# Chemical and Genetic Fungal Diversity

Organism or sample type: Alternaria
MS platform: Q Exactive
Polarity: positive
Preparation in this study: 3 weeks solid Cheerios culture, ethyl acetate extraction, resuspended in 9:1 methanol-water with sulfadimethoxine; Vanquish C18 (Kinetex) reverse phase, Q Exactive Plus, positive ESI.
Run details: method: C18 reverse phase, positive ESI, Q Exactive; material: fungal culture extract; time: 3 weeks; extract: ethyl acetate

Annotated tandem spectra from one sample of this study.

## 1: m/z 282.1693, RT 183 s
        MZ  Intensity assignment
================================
   69.0698         21    C5H9+
   81.0697         12    C6H9+
   83.0853         14 C6H11+ (loss of C9H13NO4)
   88.0391         73 C3H6NO2+ (loss of C12H18O2)
   95.0853         31 C7H11+ (loss of C8H13NO4)
   97.1010         17 C7H13+ (loss of C8H11NO4)
  109.1010         13 C8H13+ (loss of C7H11NO4)
  111.0802         18 C7H11O+ (loss of C8H13NO3)
  123.0801         29 C8H11O+ (loss of C7H13NO3)
  125.0959         25 C8H13O+ (loss of C7H11NO3)
  141.0907         16 C8H13O2+ (loss of C7H11NO2)
  165.1270        100 C11H17O+ (loss of C4H7NO3)
  167.1427         40 C11H19O+ (loss of C4H5NO3)
  282.1693         83 precursor
Result: Ion formula C15H24NO4+; adduct and structure open. Likely class: Carboxylic acids and derivatives.

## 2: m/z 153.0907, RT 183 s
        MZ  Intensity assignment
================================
   67.0542         30 C5H7+ (loss of C4H6O2)
   79.0541          7 C6H7+ (loss of C3H6O2)
   81.0697          4 C6H9+ (loss of C3H4O2)
   83.0489          9 C5H7O+ (loss of C4H6O)
   93.0333          6 C6H5O+ (loss of C3H8O)
  107.0853         34 C8H11+ (loss of CH2O2)
  111.0438        100 C6H7O2+ (loss of C3H6)
  112.0471          4
  125.0957          2
  135.0801         11 C9H11O+ (loss of H2O)
  153.0906         18 precursor
Result: Ion formula C9H13O2+; adduct and structure open.

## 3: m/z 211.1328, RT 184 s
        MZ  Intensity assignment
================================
   57.0700        100 C4H9+ (loss of C8H10O3)
   71.0490         35 C4H7O+ (loss of C8H12O2)
   81.0697         18 C6H9+ (loss of C6H10O3)
   85.0646         18 C5H9O+ (loss of C7H10O2)
  105.0697         27 C8H9+ (loss of C4H10O3)
  133.1009         24 C10H13+ (loss of C2H6O3)
  137.0595         30 C8H9O2+ (loss of C4H10O)
  147.1165         59 C11H15+ (loss of CH2O2 + H2O)
  168.1014         40
  169.0855         27 C9H13O3+ (loss of C3H6)
  170.0806         38
  175.1113         52 C12H15O+ (loss of 2 H2O)
  193.1219         56 C12H17O2+ (loss of H2O)
  211.1313         21 precursor
Result: Level 4: C12H19O3+.

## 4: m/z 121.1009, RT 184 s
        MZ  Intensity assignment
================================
   53.0388          5 C4H5+ (loss of C5H8)
   55.0544         11 C4H7+ (loss of C5H6)
   67.0542          5 C5H7+ (loss of C4H6)
   79.0541         46 C6H7+ (loss of C3H6)
   80.0574          2
   91.0540         26 C7H7+ (loss of C2H6)
   93.0697        100 C7H9+ (loss of C2H4)
   94.0729          6
   95.0489         12
  105.0446          2
  105.0697          8 C8H9+ (loss of CH4)
  121.1009         49
Result: Ion formula C9H13+; adduct and structure open.

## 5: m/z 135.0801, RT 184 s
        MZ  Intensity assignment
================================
   55.0180          8 C3H3O+ (loss of C6H8)
   67.0542          6 C5H7+ (loss of C4H4O)
   79.0541        100 C6H7+ (loss of C3H4O)
   80.0573          5
   91.0540         41 C7H7+ (loss of C2H4O)
   93.0697         33 C7H9+ (loss of C2H2O)
   95.0490          7 C6H7O+ (loss of C3H4)
  105.0697         16 C8H9+ (loss of CH2O)
  106.0648          8
  107.0489         21 C7H7O+ (loss of C2H4)
  107.0853         51 C8H11+ (loss of CO)
  109.0646         11 C7H9O+ (loss of C2H2)
  117.0695         12 C9H9+ (loss of H2O)
  135.0802         53 precursor
Result: Ion formula C9H11O+; adduct and structure open.

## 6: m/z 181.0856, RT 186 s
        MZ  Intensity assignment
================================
   69.0334          4 C4H5O+ (loss of C6H8O2)
   79.0541          5 C6H7+ (loss of C4H6O3)
   93.0697         11 C7H9+ (loss of C3H4O3)
   95.0125          4 C5H3O2+ (loss of C5H10O)
   95.0489         10 C6H7O+ (loss of C4H6O2)
   95.0853          3 C7H11+ (loss of C3H2O3)
  107.0853          4 C8H11+ (loss of C2H2O3)
  121.1009          5
  135.0801         10 C9H11O+ (loss of CH2O2)
  137.0595          6 C8H9O2+ (loss of C2H4O)
  139.0386          9 C7H7O3+ (loss of C3H6)
  157.0491          7
  163.0749         51 C10H11O2+ (loss of H2O)
  181.0854        100 precursor
Result: Ion formula C10H13O3+; adduct and structure open.

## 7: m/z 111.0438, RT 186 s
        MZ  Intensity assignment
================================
   55.0181          2
   55.0544          7 C4H7+ (loss of C2O2)
   65.0386         25 C5H5+ (loss of CH2O2)
   67.0542        100 C5H7+ (loss of CO2)
   68.0575          4
   69.0698          3
   83.0490         27 C5H7O+ (loss of CO)
   93.0333         21 C6H5O+ (loss of H2O)
   93.0698          3
  111.0438         27 precursor
Result: Ion formula C6H7O2+; adduct and structure open.

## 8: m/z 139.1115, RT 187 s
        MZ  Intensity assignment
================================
   55.0544          9 C4H7+ (loss of C5H8O)
   57.0337         14 C3H5O+ (loss of C6H10)
   67.0542         13 C5H7+ (loss of C4H8O)
   69.0698         20 C5H9+ (loss of C4H6O)
   71.0490          6 C4H7O+ (loss of C5H8)
   79.0541         24 C6H7+ (loss of C3H8O)
   81.0697         45 C6H9+ (loss of C3H6O)
   83.0490         18 C5H7O+ (loss of C4H8)
   93.0697         42 C7H9+ (loss of C2H6O)
   95.0853         32 C7H11+ (loss of C2H4O)
   97.0646         55 C6H9O+ (loss of C3H6)
  121.0282         13
  121.1010         38
  139.1115        100 precursor
Result: Ion formula C9H15O+; adduct and structure open.

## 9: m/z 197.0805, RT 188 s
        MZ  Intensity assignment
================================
   81.0697         25 C6H9+ (loss of C4H4O4)
   95.0853         12 C7H11+ (loss of C3H2O4)
  109.0645         26 C7H9O+ (loss of C3H4O3)
  125.0230         20 C6H5O3+ (loss of C4H8O)
  125.0594         12 C7H9O2+ (loss of C3H4O2)
  137.0594         57 C8H9O2+ (loss of C2H4O2)
  139.0387         13 C7H7O3+ (loss of C3H6O)
  142.0496         16
  151.0750         22 C9H11O2+ (loss of CH2O2)
  153.0906         37 C9H13O2+ (loss of CO2)
  155.0334         16 C7H7O4+ (loss of C3H6)
  179.0699         52 C10H11O3+ (loss of H2O)
  181.0855         17
  197.0804        100 precursor
Result: Likely formula C10H12O4 ([M+H]+, ion C10H13O4+).

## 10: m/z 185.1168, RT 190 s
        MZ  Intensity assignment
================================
   67.0542         15 C5H7+ (loss of C5H10O3)
   79.0541         15 C6H7+ (loss of C4H10O3)
   81.0697         35 C6H9+ (loss of C4H8O3)
   93.0697         21 C7H9+ (loss of C3H8O3)
   95.0853          5 C7H11+ (loss of C3H6O3)
  111.0438          4 C6H7O2+ (loss of C4H10O)
  121.1009        100
  123.1165         12 C9H15+ (loss of CH2O3)
  125.0594          9 C7H9O2+ (loss of C3H8O)
  131.0852          5 C10H11+ (loss of 3 H2O)
  139.1114          9 C9H15O+ (loss of CH2O2)
  149.0957         34 C10H13O+ (loss of 2 H2O)
  167.1062         54 C10H15O2+ (loss of H2O)
  185.1168         26 precursor
Result: Ion formula C10H17O3+; adduct and structure open.

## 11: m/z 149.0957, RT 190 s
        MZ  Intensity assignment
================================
   67.0542         12 C5H7+ (loss of C5H6O)
   69.0334          6 C4H5O+ (loss of C6H8)
   79.0541         28 C6H7+ (loss of C4H6O)
   81.0697          6 C6H9+ (loss of C4H4O)
   91.0540         20 C7H7+ (loss of C3H6O)
   93.0697         67 C7H9+ (loss of C3H4O)
   95.0489          8 C6H7O+ (loss of C4H6)
  105.0696          6 C8H9+ (loss of C2H4O)
  107.0489          6 C7H7O+ (loss of C3H6)
  107.0853          7 C8H11+ (loss of C2H2O)
  121.0644          8 C8H9O+ (loss of C2H4)
  121.1009         39
  131.0853         64 C10H11+ (loss of H2O)
  149.0957        100 precursor
Result: Ion formula C10H13O+; adduct and structure open.

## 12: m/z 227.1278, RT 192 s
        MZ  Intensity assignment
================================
   71.0490         29 C4H7O+ (loss of C8H12O3)
   81.0697         24 C6H9+ (loss of C6H10O4)
   93.0697         27 C7H9+ (loss of C5H10O4)
  121.0645         29 C8H9O+ (loss of C4H10O3)
  121.1009         64
  145.1008         33 C11H13+ (loss of CH6O4)
  149.0958         25 C10H13O+ (loss of C2H6O3)
  153.0543         31 C8H9O3+ (loss of C4H10O)
  163.1113         50 C11H15O+ (loss of CH2O2 + H2O)
  167.1062         63 C10H15O2+ (loss of C2H4O2)
  185.1168         53 C10H17O3+ (loss of C2H2O)
  191.1062         33 C12H15O2+ (loss of 2 H2O)
  209.1167        100 C12H17O3+ (loss of H2O)
  227.1268         52 precursor
Result: Ion formula C12H19O4+; adduct and structure open.

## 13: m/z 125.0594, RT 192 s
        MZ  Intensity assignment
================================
   53.0388          2
   55.0545          2
   67.0542          6 C5H7+ (loss of C2H2O2)
   68.0575          5
   69.0698          4 C5H9+ (loss of C2O2)
   79.0541        100 C6H7+ (loss of CH2O2)
   80.0574          6
   81.0697         49 C6H9+ (loss of CO2)
   82.0730         18
   83.0490          4 C5H7O+ (loss of C2H2O)
   95.0490          3
   97.0646         27 C6H9O+ (loss of CO)
  107.0489         10 C7H7O+ (loss of H2O)
  125.0594         28 precursor
Result: Ion formula C7H9O2+; adduct and structure open.

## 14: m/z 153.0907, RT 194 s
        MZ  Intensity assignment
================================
   67.0542         30 C5H7+ (loss of C4H6O2)
   79.0541          7 C6H7+ (loss of C3H6O2)
   81.0697          4 C6H9+ (loss of C3H4O2)
   83.0489         10 C5H7O+ (loss of C4H6O)
   93.0333          7 C6H5O+ (loss of C3H8O)
  107.0853         34 C8H11+ (loss of CH2O2)
  108.0886          2
  111.0438        100 C6H7O2+ (loss of C3H6)
  112.0471          4
  125.0958          3
  135.0801         12 C9H11O+ (loss of H2O)
  153.0906         18 precursor
Result: Ion formula C9H13O2+; adduct and structure open.

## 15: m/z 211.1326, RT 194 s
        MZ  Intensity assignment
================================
   57.0700         84 C4H9+ (loss of C8H10O3)
   69.0698         24 C5H9+ (loss of C7H10O3)
   71.0490         34 C4H7O+ (loss of C8H12O2)
   81.0333        100 C5H5O+ (loss of C7H14O2)
   97.0646         82 C6H9O+ (loss of C6H10O2)
  137.0595         27 C8H9O2+ (loss of C4H10O)
  147.1165         24 C11H15+ (loss of CH2O2 + H2O)
  165.1271         20 C11H17O+ (loss of CH2O2)
  169.0855         24 C9H13O3+ (loss of C3H6)
  170.0805         30
  175.1113         32 C12H15O+ (loss of 2 H2O)
  180.1014         48
  193.1218         36 C12H17O2+ (loss of H2O)
  211.1288         27
Result: Precursor ion composition C12H19O3+; no structure assigned.

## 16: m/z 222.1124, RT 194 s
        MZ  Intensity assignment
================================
   83.0489         12 C5H7O+ (loss of C7H9NO2)
   95.0489          4 C6H7O+ (loss of C6H9NO2)
  107.0853          5 C8H11+ (loss of C4H5NO3)
  111.0438         10 C6H7O2+ (loss of C6H9NO)
  135.0801          7 C9H11O+ (loss of C3H5NO2)
  138.0546         52 C7H8NO2+ (loss of C5H8O)
  139.0387          9 C7H7O3+ (loss of C5H9N)
  153.0906         31 C9H13O2+ (loss of C3H3NO)
  163.0749          7 C10H11O2+ (loss of C2H5NO)
  180.0651          9 C9H10NO3+ (loss of C3H6)
  181.0854         17 C10H13O3+ (loss of C2H3N)
  194.1171         19 C11H16NO2+ (loss of CO)
  205.0852          7 C12H13O3+ (loss of NH3)
  222.1118        100 precursor
Result: Ion formula C12H16NO3+; adduct and structure open.

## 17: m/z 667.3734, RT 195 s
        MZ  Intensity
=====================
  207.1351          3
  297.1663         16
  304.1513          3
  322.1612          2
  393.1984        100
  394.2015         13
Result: No confident match or formula.

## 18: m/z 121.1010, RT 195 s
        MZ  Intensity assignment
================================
   53.0388          3
   55.0544         10 C4H7+ (loss of C5H6)
   67.0542          5 C5H7+ (loss of C4H6)
   79.0540         45 C6H7+ (loss of C3H6)
   80.0574          2
   91.0540         16 C7H7+ (loss of C2H6)
   93.0697        100 C7H9+ (loss of C2H4)
   94.0729          5
   95.0489          7
  105.0696          9 C8H9+ (loss of CH4)
  121.1008         51
Result: Ion formula C9H13+; adduct and structure open.

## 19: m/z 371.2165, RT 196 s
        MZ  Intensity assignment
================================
   55.0544         22    C4H7+
   69.0698         19    C5H9+
   97.1010        100   C7H13+
  115.0863         18 C5H11N2O+
  123.0801         26  C8H11O+
  141.0655         31 C6H9N2O2+
  141.0906         22 C8H13O2+
  142.0858         18 C7H12NO2+
  161.0917         17 C6H13N2O3+
  165.1270         20 C11H17O+
  282.1693         21 C15H24NO4+ (loss of C3H7NO2)
  300.1797         18 C15H26NO5+ (loss of C3H5NO)
  335.1955         30 C18H27N2O4+ (loss of 2 H2O)
  371.2165         20 precursor
Result: Best ion formula, uncertain: C18H31N2O6+. This ion alone may not settle the call.

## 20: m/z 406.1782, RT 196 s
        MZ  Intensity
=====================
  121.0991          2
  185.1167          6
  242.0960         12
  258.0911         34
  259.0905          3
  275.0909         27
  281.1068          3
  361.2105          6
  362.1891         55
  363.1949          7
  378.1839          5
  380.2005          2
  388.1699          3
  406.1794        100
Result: Unknown.

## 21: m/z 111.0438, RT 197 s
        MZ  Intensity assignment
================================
   55.0180          2
   55.0544          8 C4H7+ (loss of C2O2)
   65.0386         28 C5H5+ (loss of CH2O2)
   67.0542        100 C5H7+ (loss of CO2)
   68.0494          3
   68.0575          4
   69.0698          3
   83.0490         28 C5H7O+ (loss of CO)
   93.0333         21 C6H5O+ (loss of H2O)
   93.0696          4
  111.0438         34 precursor
Result: Ion formula C6H7O2+; adduct and structure open.

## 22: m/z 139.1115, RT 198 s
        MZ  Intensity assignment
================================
   55.0544         11 C4H7+ (loss of C5H8O)
   57.0336         13 C3H5O+ (loss of C6H10)
   67.0542         11 C5H7+ (loss of C4H8O)
   69.0698         24 C5H9+ (loss of C4H6O)
   71.0491          6 C4H7O+ (loss of C5H8)
   79.0541         22 C6H7+ (loss of C3H8O)
   81.0697         33 C6H9+ (loss of C3H6O)
   83.0489         13 C5H7O+ (loss of C4H8)
   93.0697         40 C7H9+ (loss of C2H6O)
   95.0853         35 C7H11+ (loss of C2H4O)
   97.0646         38 C6H9O+ (loss of C3H6)
  121.0281          6
  121.1009         42
  139.1114        100 precursor
Result: Ion formula C9H15O+; adduct and structure open.

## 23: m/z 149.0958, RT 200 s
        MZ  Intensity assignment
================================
   55.0181          5 C3H3O+ (loss of C7H10)
   67.0542          6 C5H7+ (loss of C5H6O)
   79.0541         46 C6H7+ (loss of C4H6O)
   81.0697          4
   91.0540         15 C7H7+ (loss of C3H6O)
   93.0697         92 C7H9+ (loss of C3H4O)
   94.0729          5
  105.0697          7 C8H9+ (loss of C2H4O)
  107.0490          8 C7H7O+ (loss of C3H6)
  107.0853         16 C8H11+ (loss of C2H2O)
  121.0645          5 C8H9O+ (loss of C2H4)
  121.1009         41
  131.0853         37 C10H11+ (loss of H2O)
  149.0958        100 precursor
Result: Ion formula C10H13O+; adduct and structure open.

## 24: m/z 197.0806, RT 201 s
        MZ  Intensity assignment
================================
   81.0697         27 C6H9+ (loss of C4H4O4)
  109.0646         31 C7H9O+ (loss of C3H4O3)
  125.0230         19 C6H5O3+ (loss of C4H8O)
  125.0594         12 C7H9O2+ (loss of C3H4O2)
  137.0594         70 C8H9O2+ (loss of C2H4O2)
  139.0387         14 C7H7O3+ (loss of C3H6O)
  139.0750         10 C8H11O2+ (loss of C2H2O2)
  142.0496         16
  151.0750         16 C9H11O2+ (loss of CH2O2)
  153.0906         38 C9H13O2+ (loss of CO2)
  179.0699         30 C10H11O3+ (loss of H2O)
  180.1014         11
  181.0855         17
  197.0805        100 precursor
Result: Likely formula C10H12O4 ([M+H]+, ion C10H13O4+).

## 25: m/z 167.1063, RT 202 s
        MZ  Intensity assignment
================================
   67.0542         12 C5H7+ (loss of C5H8O2)
   79.0541         62 C6H7+ (loss of C4H8O2)
   81.0697         29 C6H9+ (loss of C4H6O2)
   93.0697         46 C7H9+ (loss of C3H6O2)
   95.0853          8 C7H11+ (loss of C3H4O2)
   97.0646         17 C6H9O+ (loss of C4H6O)
  107.0853          8 C8H11+ (loss of C2H4O2)
  111.0438         21 C6H7O2+ (loss of C4H8)
  121.1009        100
  123.0802         20 C8H11O+ (loss of C2H4O)
  125.0594         49 C7H9O2+ (loss of C3H6)
  131.0852          7 C10H11+ (loss of 2 H2O)
  149.0958         24 C10H13O+ (loss of H2O)
  167.1063         48 precursor
Result: Ion formula C10H15O2+; adduct and structure open.

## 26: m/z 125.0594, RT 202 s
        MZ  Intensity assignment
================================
   53.0388          3
   67.0542          4 C5H7+ (loss of C2H2O2)
   68.0576          4
   69.0698          3
   79.0541        100 C6H7+ (loss of CH2O2)
   80.0574          6
   81.0697         53 C6H9+ (loss of CO2)
   82.0730         25
   83.0490          4
   95.0490          3
   96.0888          2
   97.0646         30 C6H9O+ (loss of CO)
  107.0489          9 C7H7O+ (loss of H2O)
  125.0595         25 precursor
Result: Ion formula C7H9O2+; adduct and structure open.

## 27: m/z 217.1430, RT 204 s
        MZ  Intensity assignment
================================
   79.0541         14 C6H7+ (loss of C5H14O4)
   81.0697          4 C6H9+ (loss of C5H12O4)
   93.0697         16 C7H9+ (loss of C4H12O4)
  121.1009        100
  122.1042          6
  123.0801          5 C8H11O+ (loss of C3H10O3)
  125.0594          4
  131.0852          4
  139.1115          5 C9H15O+ (loss of C2H6O3)
  149.0957         21 C10H13O+ (loss of CH8O3)
  167.1062         35 C10H15O2+ (loss of CH6O2)
  181.1219         21 C11H17O2+ (loss of 2 H2O)
  185.1169          5 C10H17O3+ (loss of CH4O)
  199.1324         13 C11H19O3+ (loss of H2O)
Result: Likely formula C11H20O4 ([M+H]+, ion C11H21O4+).

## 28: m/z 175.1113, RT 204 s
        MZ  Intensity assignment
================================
   91.0540         32 C7H7+ (loss of C5H8O)
  105.0697         74 C8H9+ (loss of C4H6O)
  119.0853         38 C9H11+ (loss of C3H4O)
  129.0696         33 C10H9+ (loss of C2H6O)
  130.0648          5
  131.0853         11 C10H11+ (loss of C2H4O)
  133.0645         57 C9H9O+ (loss of C3H6)
  133.1008         64 C10H13+ (loss of C2H2O)
  142.0774          6
  147.0801         14 C10H11O+ (loss of C2H4)
  147.1164         46 C11H15+ (loss of CO)
  157.1008         22 C12H13+ (loss of H2O)
  160.0515         11
  175.1113        100 precursor
Result: Ion formula C12H15O+; adduct and structure open.

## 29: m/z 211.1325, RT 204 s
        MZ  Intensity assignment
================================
   69.0698         26 C5H9+ (loss of C7H10O3)
  105.0697         59 C8H9+ (loss of C4H10O3)
  107.0489         30 C7H7O+ (loss of C5H12O2)
  119.0853         37 C9H11+ (loss of C3H8O3)
  125.0595         27 C7H9O2+ (loss of C5H10O)
  129.0696         32 C10H9+ (loss of C2H10O3)
  133.0645         96 C9H9O+ (loss of C3H10O2)
  133.1009         95 C10H13+ (loss of C2H6O3)
  147.1165         56 C11H15+ (loss of CH2O2 + H2O)
  149.0958         28 C10H13O+ (loss of C2H6O2)
  151.0750         41 C9H11O2+ (loss of C3H8O)
  157.1008         27 C12H13+ (loss of 3 H2O)
  175.1113        100 C12H15O+ (loss of 2 H2O)
  193.1219         32 C12H17O2+ (loss of H2O)
Result: Likely formula C12H18O3 ([M+H]+, ion C12H19O3+).
Possible structures for C12H18O3 [M+H]+ (probability): Jasmonic acid, CCC=CCC1C(=O)CCC1CC(=O)O, p=0.19 | none of these, p=0.81

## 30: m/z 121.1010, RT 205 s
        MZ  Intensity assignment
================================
   53.0388          3
   55.0545         11 C4H7+ (loss of C5H6)
   67.0543          6 C5H7+ (loss of C4H6)
   79.0541         52 C6H7+ (loss of C3H6)
   80.0575          3
   91.0541         13 C7H7+ (loss of C2H6)
   93.0697        100 C7H9+ (loss of C2H4)
   94.0731          5
   95.0490          7
  105.0697          9 C8H9+ (loss of CH4)
  121.1010         56
Result: Ion formula C9H13+; adduct and structure open.

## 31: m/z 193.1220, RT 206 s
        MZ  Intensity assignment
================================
   91.0540         11 C7H7+ (loss of C5H10O2)
  105.0697         29 C8H9+ (loss of C4H8O2)
  107.0489         18 C7H7O+ (loss of C5H10O)
  119.0853         17 C9H11+ (loss of C3H6O2)
  125.0595         11 C7H9O2+ (loss of C5H8)
  129.0696         13 C10H9+ (loss of C2H8O2)
  133.0645         73 C9H9O+ (loss of C3H8O)
  133.1009         43 C10H13+ (loss of C2H4O2)
  147.1165         36 C11H15+ (loss of CH2O2)
  149.0957         14 C10H13O+ (loss of C2H4O)
  151.0750         39 C9H11O2+ (loss of C3H6)
  157.1008         16 C12H13+ (loss of 2 H2O)
  175.1114        100 C12H15O+ (loss of H2O)
  193.1220         98 precursor
Result: Ion formula C12H17O2+; adduct and structure open.

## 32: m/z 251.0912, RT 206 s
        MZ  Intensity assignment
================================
   81.0697          2
   95.0854          1
  109.1010          1
  133.1010          1
  147.0800          1
  175.1114          1
  191.0699          1
  191.1063          6
  205.0852          2 C12H13O3+ (loss of CH2O2)
  209.0802          1
  233.0803         40 C13H13O4+ (loss of H2O)
  233.1524          1
  234.0837          3
  251.0908        100 precursor
Result: [M+H]+ of C13H14O5: Citrinin, CC1=C2C(=COC(C)C2C)C(=O)C(C(=O)O)=C1O.
Possible structures for C13H14O5 [M+H]+ (probability): Citrinin, CC1=C2C(=COC(C)C2C)C(=O)C(C(=O)O)=C1O, p=1.00 | none of these, p=0.00

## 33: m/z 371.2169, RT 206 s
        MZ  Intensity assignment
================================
   55.0544         21    C4H7+
   69.0698         18    C5H9+
   90.0548         39 C3H8NO2+
   97.1010         98   C7H13+
  115.0863         30 C5H11N2O+
  123.0802         24  C8H11O+
  141.0655         27 C6H9N2O2+
  142.0860         19 C7H12NO2+
  161.0917         46 C6H13N2O3+
  165.1270         20 C11H17O+
  282.1694         19 C15H24NO4+ (loss of C3H7NO2)
  300.1797         73 C15H26NO5+ (loss of C3H5NO)
  335.1957         21 C18H27N2O4+ (loss of 2 H2O)
  371.2166        100 precursor
Result: Level 4: C18H30N2O6 | [M+H]+.
